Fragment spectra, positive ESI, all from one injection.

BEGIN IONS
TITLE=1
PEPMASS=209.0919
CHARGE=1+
71.0494 98 C4H7O+ (C6H6N2O2 lost)
84.9597 133
94.0651 205 C6H8N+ (C4H5NO3 lost)
121.0396 97 C6H5N2O+ (C4H8O2 lost)
136.0765 74 C8H10NO+ (C2H3NO2 lost)
146.0598 118 C9H8NO+ (CH5NO2 lost)
149.0595 94 C9H9O2+ (CH4N2O lost)
150.0665 64
174.0560 81 C10H8NO2+ (H2O + NH3 lost)
191.0816 999 C10H11N2O2+ (H2O lost)
192.0663 86 C10H10NO3+ (NH3 lost)
192.0853 65
192.1031 84
209.0930 89 C10H13N2O3+ precursor
END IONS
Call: C10H12N2O3, seen as [M+H]+; assigned to Kynurenine, Nc1ccccc1C(=O)CC(N)C(=O)O. RT = 0.5 min.
Possible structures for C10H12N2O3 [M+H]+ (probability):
  0.93 Kynurenine, Nc1ccccc1C(=O)CC(N)C(=O)O
  0.07 not listed

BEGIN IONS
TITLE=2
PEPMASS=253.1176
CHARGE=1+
57.0704 24
73.0283 32
73.0652 57 C4H9O+ (C8H8N2O3 lost)
84.9599 53
87.0442 115 C4H7O2+ (C8H10N2O2 lost)
89.0596 32
97.0647 37
100.9345 27
109.0377 29
121.0396 397 C6H5N2O+ (C6H12O3 lost)
210.9512 31
230.9580 33
235.1078 999 C12H15N2O3+ (H2O lost)
253.1184 604 C12H17N2O4+ precursor
END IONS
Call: Tentative composition C12H17N2O4+. RT = 0.7 min.
Possible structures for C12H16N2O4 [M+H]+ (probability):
  0.10 6-[(2-oxo-1H-pyridine-3-carbonyl)amino]hexanoic acid, O=C(O)CCCCCNC(=O)c1ccc[nH]c1=O
  0.90 not listed

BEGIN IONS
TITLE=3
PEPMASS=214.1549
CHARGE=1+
56.0499 78 C3H6N+ (C7H14N2O2 lost)
67.0545 25
69.0701 37
84.9598 32
95.0856 31
109.1013 111 C8H13+ (C2H7N3O2 lost)
119.0856 33
137.0961 80 C9H13O+ (CH7N3O lost)
154.1227 999 C9H16NO+ (CH4N2O lost)
155.1267 32
158.9277 23
171.1492 353 C9H19N2O+ (HNCO lost)
176.9385 30
197.1287 33
END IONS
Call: Tentative composition C10H20N3O2+. RT = 1.5 min

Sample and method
Source given for the study: environmental samples
Mass spectrometer: Q Exactive
Preparation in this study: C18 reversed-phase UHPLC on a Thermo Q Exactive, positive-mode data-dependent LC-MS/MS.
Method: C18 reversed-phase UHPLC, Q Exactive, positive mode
Data set: EMP 500 Metabolomics
